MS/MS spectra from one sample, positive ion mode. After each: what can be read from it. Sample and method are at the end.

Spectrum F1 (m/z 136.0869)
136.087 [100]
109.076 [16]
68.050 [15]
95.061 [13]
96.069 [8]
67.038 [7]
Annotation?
Composition C7H10N3+; not identified further. RT = 964 s.
Fragment ions: 68.050 C4H6N+ loss of C3H4N2; 95.061 C5H7N2+ loss of C2H3N; 109.076 C6H9N2+ loss of HCN; 136.087 C7H10N3+ (precursor)

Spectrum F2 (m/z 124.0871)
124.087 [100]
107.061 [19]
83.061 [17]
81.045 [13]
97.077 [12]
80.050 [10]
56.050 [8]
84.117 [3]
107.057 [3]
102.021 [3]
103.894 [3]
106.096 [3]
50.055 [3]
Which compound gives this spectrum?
Composition C6H10N3+; not identified further. RT = 964 s.
Fragment ions: 56.050 C3H6N+ loss of C3H4N2; 80.050 C5H6N+ loss of CH4N2; 81.045 C4H5N2+ loss of C2H5N; 83.061 C4H7N2+ loss of C2H3N; 97.077 C5H9N2+ loss of HCN; 107.061 C6H7N2+ loss of NH3; 124.087 C6H10N3+ (precursor)

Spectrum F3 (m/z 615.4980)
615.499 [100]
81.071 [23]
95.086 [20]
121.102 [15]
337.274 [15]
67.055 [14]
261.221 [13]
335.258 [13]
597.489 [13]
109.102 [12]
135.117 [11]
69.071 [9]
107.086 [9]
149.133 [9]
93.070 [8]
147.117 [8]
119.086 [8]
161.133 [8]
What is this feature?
C39H67O5+; most likely C39H66O5 as [M+H]+. No structure assigned. Likely class: Glycerolipids. RT = 965 s.
Fragment ions: 67.055 C5H7+; 69.071 C5H9+; 81.071 C6H9+; 93.070 C7H9+; 95.086 C7H11+; 107.086 C8H11+; 109.102 C8H13+; 119.086 C9H11+; 121.102 C9H13+; 135.117 C10H15+; 147.117 C11H15+; 149.133 C11H17+; 161.133 C12H17+; 261.221 C18H29O+; 335.258 C21H35O3+; 337.274 C21H37O3+; 597.489 C39H65O4+ loss of H2O; 615.499 C39H67O5+ (precursor)

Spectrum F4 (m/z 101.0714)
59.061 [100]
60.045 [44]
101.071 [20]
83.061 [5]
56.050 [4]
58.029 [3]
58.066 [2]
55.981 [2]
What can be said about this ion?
Composition C4H9N2O+; not identified further. Likely class: Carboxylic acids and derivatives. RT = 965 s.
Fragment ions: 56.050 C3H6N+ loss of CH3NO; 59.061 C2H7N2+ loss of C2H2O; 60.045 C2H6NO+ loss of C2H3N; 83.061 C4H7N2+ loss of H2O; 101.071 C4H9N2O+ (precursor)

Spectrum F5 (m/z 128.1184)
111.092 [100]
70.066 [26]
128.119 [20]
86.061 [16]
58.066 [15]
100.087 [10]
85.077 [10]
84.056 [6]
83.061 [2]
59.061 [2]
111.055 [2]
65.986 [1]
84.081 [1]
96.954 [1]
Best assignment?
Composition C6H14N3+; not identified further. RT = 967 s.
Fragment ions: 58.066 C3H8N+ loss of C3H6N2; 70.066 C4H8N+ loss of C2H6N2; 84.056 C3H6N3+ loss of C3H8; 85.077 C4H9N2+ loss of C2H5N; 100.087 C4H10N3+ loss of C2H4; 111.092 C6H11N2+ loss of NH3; 128.119 C6H14N3+ (precursor)
Structure candidates for C6H13N3 [M+H]+, most likely first: 0.12 (2-methyl-1,4,5,6-tetrahydropyrimidin-6-yl)methanamine, CC1=NCCC(CN)N1; 0.06 3-(3-aminopropylamino)propanenitrile, N#CCCNCCCN; 0.82 not listed

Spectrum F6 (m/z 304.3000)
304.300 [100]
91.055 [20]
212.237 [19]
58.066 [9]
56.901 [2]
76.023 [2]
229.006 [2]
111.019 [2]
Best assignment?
Benzododecinium, CCCCCCCCCCCC[N+](C)(C)Cc1ccccc1 or a close isomer (C21H38N, [M]+). Likely class: Benzene and substituted derivatives. RT = 970 s.
Fragment ions: 58.066 C3H8N+; 91.055 C7H7+; 212.237 C14H30N+ loss of C7H8; 304.300 C21H38N+ (precursor)
Structure candidates for C21H38N [M]+, most likely first: 0.95 Benzododecinium, CCCCCCCCCCCC[N+](C)(C)Cc1ccccc1; 0.05 not listed

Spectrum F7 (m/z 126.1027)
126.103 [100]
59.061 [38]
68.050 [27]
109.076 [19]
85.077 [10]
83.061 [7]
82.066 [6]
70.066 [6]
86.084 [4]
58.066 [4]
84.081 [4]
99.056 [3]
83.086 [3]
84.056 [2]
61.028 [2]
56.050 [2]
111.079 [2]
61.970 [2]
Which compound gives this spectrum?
Composition C6H12N3+; not identified further. RT = 972 s.
Fragment ions: 56.050 C3H6N+ loss of C3H6N2; 58.066 C3H8N+ loss of C3H4N2; 59.061 C2H7N2+ loss of C4H5N; 68.050 C4H6N+ loss of C2H6N2; 70.066 C4H8N+ loss of C2H4N2; 82.066 C5H8N+ loss of CH4N2; 83.061 C4H7N2+ loss of C2H5N; 84.056 C3H6N3+ loss of C3H6; 84.081 C5H10N+ loss of CH2N2; 85.077 C4H9N2+ loss of C2H3N; 109.076 C6H9N2+ loss of NH3; 126.103 C6H12N3+ (precursor)

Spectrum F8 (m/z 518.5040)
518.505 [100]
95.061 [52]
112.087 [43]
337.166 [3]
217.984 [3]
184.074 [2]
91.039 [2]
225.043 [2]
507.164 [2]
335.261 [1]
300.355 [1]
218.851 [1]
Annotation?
Level 2: C33H63N3O | [M+H]+ | CCCCCCCCCCCCCCCCCCCCCCCCCCCC(=O)NCCc1c[nH]cn1 The spectrum does not place double bonds or branches. RT = 973 s.
Fragment ions: 95.061 C5H7N2+; 112.087 C5H10N3+; 518.505 C33H64N3O+ (precursor)

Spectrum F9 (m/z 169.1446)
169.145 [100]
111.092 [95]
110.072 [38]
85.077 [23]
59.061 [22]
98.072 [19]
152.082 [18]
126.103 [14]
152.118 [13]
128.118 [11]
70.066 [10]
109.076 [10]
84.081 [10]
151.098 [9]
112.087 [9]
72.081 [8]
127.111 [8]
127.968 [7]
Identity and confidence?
Composition C8H17N4+; not identified further. RT = 973 s.
Fragment ions: 59.061 C2H7N2+; 70.066 C4H8N+ loss of C4H9N3; 72.081 C4H10N+ loss of C4H7N3; 84.081 C5H10N+ loss of C3H7N3; 85.077 C4H9N2+ loss of C4H8N2; 98.072 C4H8N3+ loss of C4H9N; 109.076 C6H9N2+ loss of C2H8N2; 110.072 C5H8N3+ loss of C3H9N; 111.092 C6H11N2+ loss of C2H6N2; 112.087 C5H10N3+ loss of C3H7N; 126.103 C6H12N3+ loss of C2H5N; 128.118 C6H14N3+ loss of C2H3N; 152.118 C8H14N3+ loss of NH3; 169.145 C8H17N4+ (precursor)

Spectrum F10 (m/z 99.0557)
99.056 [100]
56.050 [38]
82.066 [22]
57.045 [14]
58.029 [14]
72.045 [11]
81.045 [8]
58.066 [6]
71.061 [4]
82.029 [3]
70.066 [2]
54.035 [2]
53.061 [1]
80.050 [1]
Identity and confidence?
Composition C4H7N2O+; not identified further. RT = 974 s.
Fragment ions: 54.035 C3H4N+ loss of CH3NO; 56.050 C3H6N+ loss of HNCO; 57.045 C2H5N2+ loss of C2H2O; 58.029 C2H4NO+ loss of C2H3N; 71.061 C3H7N2+ loss of CO; 72.045 C3H6NO+ loss of HCN; 81.045 C4H5N2+ loss of H2O; 82.029 C4H4NO+ loss of NH3; 99.056 C4H7N2O+ (precursor)

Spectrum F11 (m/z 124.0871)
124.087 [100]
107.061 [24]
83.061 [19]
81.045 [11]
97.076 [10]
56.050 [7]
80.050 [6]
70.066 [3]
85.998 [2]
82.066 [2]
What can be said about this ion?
Composition C6H10N3+; not identified further. RT = 975 s.
Fragment ions: 56.050 C3H6N+ loss of C3H4N2; 70.066 C4H8N+ loss of C2H2N2; 80.050 C5H6N+ loss of CH4N2; 81.045 C4H5N2+ loss of C2H5N; 82.066 C5H8N+ loss of CH2N2; 83.061 C4H7N2+ loss of C2H3N; 97.076 C5H9N2+ loss of HCN; 107.061 C6H7N2+ loss of NH3; 124.087 C6H10N3+ (precursor)

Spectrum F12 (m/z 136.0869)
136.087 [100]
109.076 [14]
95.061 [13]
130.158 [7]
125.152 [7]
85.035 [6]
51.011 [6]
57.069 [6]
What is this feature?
Composition C7H10N3+; not identified further. RT = 975 s.
Fragment ions: 51.011 C3HN+•; 95.061 C5H7N2+ loss of C2H3N; 109.076 C6H9N2+ loss of HCN; 136.087 C7H10N3+ (precursor)

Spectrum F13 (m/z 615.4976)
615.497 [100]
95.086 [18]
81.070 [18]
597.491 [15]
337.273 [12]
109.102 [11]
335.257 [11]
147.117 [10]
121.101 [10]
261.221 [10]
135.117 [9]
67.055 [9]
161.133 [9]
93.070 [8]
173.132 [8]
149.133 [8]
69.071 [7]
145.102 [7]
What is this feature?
C39H67O5+; most likely C39H66O5 as [M+H]+. No structure assigned. Likely class: Glycerolipids. RT = 975 s.
Fragment ions: 67.055 C5H7+; 69.071 C5H9+; 81.070 C6H9+; 93.070 C7H9+; 95.086 C7H11+; 109.102 C8H13+; 121.101 C9H13+; 135.117 C10H15+; 145.102 C11H13+; 147.117 C11H15+; 149.133 C11H17+; 161.133 C12H17+; 173.132 C13H17+; 597.491 C39H65O4+ loss of H2O; 615.497 C39H67O5+ (precursor)

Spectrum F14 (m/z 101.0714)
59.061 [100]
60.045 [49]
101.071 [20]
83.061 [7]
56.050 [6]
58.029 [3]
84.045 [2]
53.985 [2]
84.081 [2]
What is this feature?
Composition C4H9N2O+; not identified further. RT = 976 s.
Fragment ions: 56.050 C3H6N+ loss of CH3NO; 59.061 C2H7N2+ loss of C2H2O; 60.045 C2H6NO+ loss of C2H3N; 83.061 C4H7N2+ loss of H2O; 101.071 C4H9N2O+ (precursor)

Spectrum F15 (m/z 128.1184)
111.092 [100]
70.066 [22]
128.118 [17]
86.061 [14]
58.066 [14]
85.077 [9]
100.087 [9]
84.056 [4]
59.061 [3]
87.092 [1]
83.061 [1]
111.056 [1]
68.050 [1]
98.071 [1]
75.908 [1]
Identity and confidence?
Composition C6H14N3+; not identified further. RT = 977 s.
Fragment ions: 58.066 C3H8N+ loss of C3H6N2; 70.066 C4H8N+ loss of C2H6N2; 84.056 C3H6N3+ loss of C3H8; 85.077 C4H9N2+ loss of C2H5N; 100.087 C4H10N3+ loss of C2H4; 111.092 C6H11N2+ loss of NH3; 128.118 C6H14N3+ (precursor)
Structure candidates for C6H13N3 [M+H]+, most likely first: 0.12 (2-methyl-1,4,5,6-tetrahydropyrimidin-6-yl)methanamine, CC1=NCCC(CN)N1; 0.06 3-(3-aminopropylamino)propanenitrile, N#CCCNCCCN; 0.82 not listed

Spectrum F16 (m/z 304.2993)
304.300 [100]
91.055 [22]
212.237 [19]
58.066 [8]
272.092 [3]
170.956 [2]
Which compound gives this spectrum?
Benzododecinium, CCCCCCCCCCCC[N+](C)(C)Cc1ccccc1 or a close isomer (C21H38N, [M]+). Likely class: Benzene and substituted derivatives. RT = 980 s.
Fragment ions: 58.066 C3H8N+; 91.055 C7H7+; 212.237 C14H30N+ loss of C7H8; 304.300 C21H38N+ (precursor)
Structure candidates for C21H38N [M]+, most likely first: 0.96 Benzododecinium, CCCCCCCCCCCC[N+](C)(C)Cc1ccccc1; 0.04 not listed

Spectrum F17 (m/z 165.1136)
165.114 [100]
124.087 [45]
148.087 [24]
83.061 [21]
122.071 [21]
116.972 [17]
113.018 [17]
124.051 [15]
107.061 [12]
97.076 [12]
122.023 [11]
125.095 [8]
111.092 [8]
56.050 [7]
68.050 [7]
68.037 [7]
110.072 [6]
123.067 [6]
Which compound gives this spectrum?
Composition C8H13N4+; not identified further. RT = 982 s.
Fragment ions: 56.050 C3H6N+; 68.050 C4H6N+ loss of C4H7N3; 83.061 C4H7N2+ loss of C4H6N2; 97.076 C5H9N2+ loss of C3H4N2; 107.061 C6H7N2+ loss of C2H6N2; 110.072 C5H8N3+ loss of C3H5N; 111.092 C6H11N2+ loss of C2H2N2; 122.071 C6H8N3+ loss of C2H5N; 123.067 C5H7N4+ loss of C3H6; 124.087 C6H10N3+ loss of C2H3N; 148.087 C8H10N3+ loss of NH3; 165.114 C8H13N4+ (precursor)

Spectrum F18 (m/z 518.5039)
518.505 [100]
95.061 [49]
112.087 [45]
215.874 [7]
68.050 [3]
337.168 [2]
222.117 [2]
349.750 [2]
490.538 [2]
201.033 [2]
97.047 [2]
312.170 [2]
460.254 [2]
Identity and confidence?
Composition C33H64N3O+; not identified further. Likely class: Fatty Acyls. RT = 983 s.
Fragment ions: 68.050 C4H6N+; 95.061 C5H7N2+; 112.087 C5H10N3+; 518.505 C33H64N3O+ (precursor)

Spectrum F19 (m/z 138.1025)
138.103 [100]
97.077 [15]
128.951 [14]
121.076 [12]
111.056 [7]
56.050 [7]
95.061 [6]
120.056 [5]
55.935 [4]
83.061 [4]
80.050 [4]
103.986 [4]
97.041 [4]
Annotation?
Composition C7H12N3+; not identified further. RT = 985 s.
Fragment ions: 56.050 C3H6N+ loss of C4H6N2; 80.050 C5H6N+ loss of C2H6N2; 83.061 C4H7N2+ loss of C3H5N; 95.061 C5H7N2+ loss of C2H5N; 97.077 C5H9N2+ loss of C2H3N; 121.076 C7H9N2+ loss of NH3; 138.103 C7H12N3+ (precursor)

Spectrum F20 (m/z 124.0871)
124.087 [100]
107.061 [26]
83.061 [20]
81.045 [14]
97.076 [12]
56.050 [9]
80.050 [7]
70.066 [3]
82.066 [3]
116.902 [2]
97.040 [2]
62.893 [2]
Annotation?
Composition C6H10N3+; not identified further. RT = 985 s.
Fragment ions: 56.050 C3H6N+ loss of C3H4N2; 70.066 C4H8N+ loss of C2H2N2; 80.050 C5H6N+ loss of CH4N2; 81.045 C4H5N2+ loss of C2H5N; 82.066 C5H8N+ loss of CH2N2; 83.061 C4H7N2+ loss of C2H3N; 97.076 C5H9N2+ loss of HCN; 107.061 C6H7N2+ loss of NH3; 124.087 C6H10N3+ (precursor)

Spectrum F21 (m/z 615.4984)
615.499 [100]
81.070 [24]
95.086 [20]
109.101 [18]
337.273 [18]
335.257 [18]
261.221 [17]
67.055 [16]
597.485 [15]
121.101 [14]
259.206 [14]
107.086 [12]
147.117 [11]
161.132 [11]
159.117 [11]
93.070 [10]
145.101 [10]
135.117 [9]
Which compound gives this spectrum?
C39H67O5+; most likely C39H66O5 as [M+H]+. No structure assigned. Likely class: Glycerolipids. RT = 986 s.
Fragment ions: 67.055 C5H7+; 81.070 C6H9+; 93.070 C7H9+; 95.086 C7H11+; 107.086 C8H11+; 109.101 C8H13+; 121.101 C9H13+; 135.117 C10H15+; 145.101 C11H13+; 147.117 C11H15+; 159.117 C12H15+; 161.132 C12H17+; 259.206 C18H27O+; 615.499 C39H67O5+ (precursor)

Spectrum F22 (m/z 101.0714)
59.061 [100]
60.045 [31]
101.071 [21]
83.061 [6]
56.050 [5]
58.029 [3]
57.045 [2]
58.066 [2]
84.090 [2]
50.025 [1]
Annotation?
Composition C4H9N2O+; not identified further. RT = 987 s.
Fragment ions: 56.050 C3H6N+ loss of CH3NO; 59.061 C2H7N2+ loss of C2H2O; 60.045 C2H6NO+ loss of C2H3N; 83.061 C4H7N2+ loss of H2O; 101.071 C4H9N2O+ (precursor)

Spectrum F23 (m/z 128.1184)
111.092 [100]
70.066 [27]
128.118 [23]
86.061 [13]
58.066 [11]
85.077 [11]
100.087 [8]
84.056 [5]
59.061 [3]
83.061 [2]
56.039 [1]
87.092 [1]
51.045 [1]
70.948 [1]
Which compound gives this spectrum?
Composition C6H14N3+; not identified further. RT = 988 s.
Fragment ions: 58.066 C3H8N+ loss of C3H6N2; 70.066 C4H8N+ loss of C2H6N2; 84.056 C3H6N3+ loss of C3H8; 85.077 C4H9N2+ loss of C2H5N; 100.087 C4H10N3+ loss of C2H4; 111.092 C6H11N2+ loss of NH3; 128.118 C6H14N3+ (precursor)
Structure candidates for C6H13N3 [M+H]+, most likely first: 0.12 (2-methyl-1,4,5,6-tetrahydropyrimidin-6-yl)methanamine, CC1=NCCC(CN)N1; 0.06 3-(3-aminopropylamino)propanenitrile, N#CCCNCCCN; 0.82 not listed

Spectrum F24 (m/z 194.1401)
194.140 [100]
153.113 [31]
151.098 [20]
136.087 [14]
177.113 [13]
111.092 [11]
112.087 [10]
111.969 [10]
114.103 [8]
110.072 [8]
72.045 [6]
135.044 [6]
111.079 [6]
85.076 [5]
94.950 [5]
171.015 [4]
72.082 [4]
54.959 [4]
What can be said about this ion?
Composition C9H16N5+; not identified further. RT = 988 s.
Fragment ions: 72.082 C4H10N+; 85.076 C4H9N2+; 110.072 C5H8N3+ loss of C4H8N2; 111.092 C6H11N2+ loss of C3H5N3; 112.087 C5H10N3+ loss of C4H6N2; 114.103 C5H12N3+ loss of C4H4N2; 136.087 C7H10N3+ loss of C2H6N2; 151.098 C7H11N4+ loss of C2H5N; 153.113 C7H13N4+ loss of C2H3N; 194.140 C9H16N5+ (precursor)

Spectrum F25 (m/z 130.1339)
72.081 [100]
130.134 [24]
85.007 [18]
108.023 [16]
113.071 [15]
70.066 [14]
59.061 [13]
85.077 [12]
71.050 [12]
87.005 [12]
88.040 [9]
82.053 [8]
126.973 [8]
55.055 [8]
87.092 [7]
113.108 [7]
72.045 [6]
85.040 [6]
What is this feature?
C6H16N3+; most likely C6H15N3 as [M+H]+. No structure assigned. RT = 989 s.
Fragment ions: 55.055 C4H7+ loss of C2H9N3; 59.061 C2H7N2+ loss of C4H9N; 70.066 C4H8N+ loss of C2H8N2; 72.081 C4H10N+ loss of C2H6N2; 85.077 C4H9N2+ loss of C2H7N; 87.092 C4H11N2+ loss of C2H5N; 113.108 C6H13N2+ loss of NH3; 130.134 C6H16N3+ (precursor)
Structure candidates for C6H15N3 [M+H]+, most likely first: 0.08 N'-(4-aminobutyl)ethanimidamide, CC(N)=NCCCCN (in silico); 0.04 N=CCNCCCCN (in silico); 0.88 not listed

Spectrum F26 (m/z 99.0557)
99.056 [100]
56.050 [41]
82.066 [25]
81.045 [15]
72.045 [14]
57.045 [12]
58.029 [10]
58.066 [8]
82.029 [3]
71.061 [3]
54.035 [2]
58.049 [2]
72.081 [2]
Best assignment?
C4H7N2O+; most likely C4H6N2O as [M+H]+. No structure assigned. RT = 990 s.
Fragment ions: 54.035 C3H4N+ loss of CH3NO; 56.050 C3H6N+ loss of HNCO; 57.045 C2H5N2+ loss of C2H2O; 58.029 C2H4NO+ loss of C2H3N; 71.061 C3H7N2+ loss of CO; 72.045 C3H6NO+ loss of HCN; 81.045 C4H5N2+ loss of H2O; 82.029 C4H4NO+ loss of NH3; 99.056 C4H7N2O+ (precursor)

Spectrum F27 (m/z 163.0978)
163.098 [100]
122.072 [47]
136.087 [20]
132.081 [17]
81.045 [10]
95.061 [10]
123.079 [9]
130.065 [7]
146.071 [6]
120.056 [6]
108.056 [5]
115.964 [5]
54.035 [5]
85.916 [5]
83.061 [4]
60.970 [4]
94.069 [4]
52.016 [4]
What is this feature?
Composition C8H11N4+; not identified further. RT = 990 s.
Fragment ions: 54.035 C3H4N+; 81.045 C4H5N2+ loss of C4H6N2; 83.061 C4H7N2+ loss of C4H4N2; 95.061 C5H7N2+ loss of C3H4N2; 108.056 C5H6N3+ loss of C3H5N; 120.056 C6H6N3+ loss of C2H5N; 122.072 C6H8N3+ loss of C2H3N; 123.079 C6H9N3+•; 136.087 C7H10N3+ loss of HCN; 146.071 C8H8N3+ loss of NH3; 163.098 C8H11N4+ (precursor)

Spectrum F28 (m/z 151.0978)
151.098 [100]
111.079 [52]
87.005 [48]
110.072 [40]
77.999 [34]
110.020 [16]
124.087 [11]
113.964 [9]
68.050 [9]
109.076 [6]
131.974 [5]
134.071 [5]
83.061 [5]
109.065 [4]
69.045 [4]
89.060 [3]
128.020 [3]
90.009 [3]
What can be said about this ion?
Composition C7H11N4+; not identified further. RT = 992 s.
Fragment ions: 68.050 C4H6N+ loss of C3H5N3; 69.045 C3H5N2+ loss of C4H6N2; 83.061 C4H7N2+ loss of C3H4N2; 109.076 C6H9N2+ loss of CH2N2; 110.072 C5H8N3+ loss of C2H3N; 124.087 C6H10N3+ loss of HCN; 134.071 C7H8N3+ loss of NH3; 151.098 C7H11N4+ (precursor)

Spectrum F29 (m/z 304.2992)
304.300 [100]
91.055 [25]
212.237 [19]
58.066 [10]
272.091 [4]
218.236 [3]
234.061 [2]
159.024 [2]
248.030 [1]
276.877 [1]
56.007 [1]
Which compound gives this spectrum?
Benzododecinium, CCCCCCCCCCCC[N+](C)(C)Cc1ccccc1 or a close isomer (C21H38N, [M]+). RT = 992 s.
Fragment ions: 58.066 C3H8N+; 91.055 C7H7+; 212.237 C14H30N+ loss of C7H8; 304.300 C21H38N+ (precursor)
Structure candidates for C21H38N [M]+, most likely first: 0.94 Benzododecinium, CCCCCCCCCCCC[N+](C)(C)Cc1ccccc1; 0.06 not listed

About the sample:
MS platform: Q Exactive
Run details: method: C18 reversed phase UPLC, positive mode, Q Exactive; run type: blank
Data set: Massive Cotton pos gutcontent faeces
Repository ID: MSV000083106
